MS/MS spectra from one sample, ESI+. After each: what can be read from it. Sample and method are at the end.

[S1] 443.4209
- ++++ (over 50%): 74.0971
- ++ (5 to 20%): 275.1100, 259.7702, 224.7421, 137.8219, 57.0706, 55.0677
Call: Unknown. Elutes at 5.3 min.

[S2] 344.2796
- ++++ (over 50%): 106.0502 [C3H8NO3+]
- +++ (20 to 50%): 60.0451 [C2H6NO+]
- ++ (5 to 20%): 95.0860 [C7H11+], 88.0398 [C3H6NO2+], 85.1017 [C6H13+], 71.0862 [C5H11+], 57.0706 [C4H9+]
- + (up to 5%): 326.2678, 109.1015 [C8H13+], 97.1017 [C7H13+], 83.0861 [C6H11+], 81.0705 [C6H9+], 69.0705 [C5H9+], 67.0548 [C5H7+]
Call: [M+H]+ of Ser-C16:0 (C19H37NO4); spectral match. CCCCCCCCCCCCCCCC(=O)NC(CO)C(=O)O Chain, branch and double-bond positions are not determined. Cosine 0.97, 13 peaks. Elutes at 5.3 min.

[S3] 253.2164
- ++++ (over 50%): 225.2215 [C15H29O+ (loss of CO)], 95.0860 [C7H11+], 81.0705 [C6H9+], 71.0498 [C4H7O+], 57.0706 [C4H9+]
- +++ (20 to 50%): 217.2415, 123.1174 [C9H15+], 109.1016 [C8H13+], 97.1015 [C7H13+], 83.0861 [C6H11+], 71.0863 [C5H11+], 69.0705 [C5H9+], 67.0549 [C5H7+]
- ++ (5 to 20%): 217.2672, 211.1481, 197.1168, 165.1278 [C11H17O+ (loss of C5H12O)], 151.1487 [C11H19+], 137.1326 [C10H17+], 119.0855 [C9H11+], 111.1173 [C8H15+], 93.0702 [C7H9+], 86.0968, 85.1018 [C6H13+], 85.0655 [C5H9O+], 55.0549 [C4H7+]
- + (up to 5%): 99.0808 [C6H11O+], 79.0548 [C6H7+]
Call: Ion formula C16H29O2+; adduct and structure open. Confidence 1.00. Elutes at 5.3 min.

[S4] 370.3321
- ++++ (over 50%): 74.0971 [C4H12N+]
- +++ (20 to 50%): 158.0598, 95.0861 [C7H11+], 81.0705 [C6H9+]
- ++ (5 to 20%): 368.7472, 335.2926, 324.3248, 303.3370, 159.0678, 123.1168 [C9H15+], 120.0656 [C4H10NO3+], 109.1013 [C8H13+], 97.1016 [C7H13+], 83.0859 [C6H11+], 80.9482, 74.0606 [C3H8NO+], 71.0861 [C5H11+], 69.0704 [C5H9+], 67.0549 [C5H7+], 57.0706 [C4H9+]
- + (up to 5%): 235.2829, 135.1166 [C10H15+], 81.0310
Call: Ion formula C22H44NO3+; adduct and structure open. Confidence 1.00. Elutes at 5.3 min.

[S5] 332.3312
- ++++ (over 50%): 332.3311 [C23H42N+ precursor], 91.0547 [C7H7+]
- +++ (20 to 50%): 240.2685 [C16H34N+ (loss of C7H8)], 58.0658 [C3H8N+]
- + (up to 5%): 83.0799
Call: [M]+ of C23H42N: Benzyl-dimethyl-tetradecylammonium, CCCCCCCCCCCCCC[N+](C)(C)Cc1ccccc1, or an isomer much like it. Class: Benzene and substituted derivatives. Confidence 0.97. Elutes at 5.3 min.
Candidates for C23H42N [M]+, with the chance of each: Benzyl-dimethyl-tetradecylammonium, CCCCCCCCCCCCCC[N+](C)(C)Cc1ccccc1: 0.97; not listed: 0.03

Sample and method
Organism: Bacillus subtilis
Study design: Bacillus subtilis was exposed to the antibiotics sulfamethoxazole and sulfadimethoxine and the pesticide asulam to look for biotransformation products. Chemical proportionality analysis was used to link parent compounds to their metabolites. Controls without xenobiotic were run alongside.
Sample metadata: treatment: sulfamethoxazole
Title: ChemProp2-Xenobiotic Metabolism
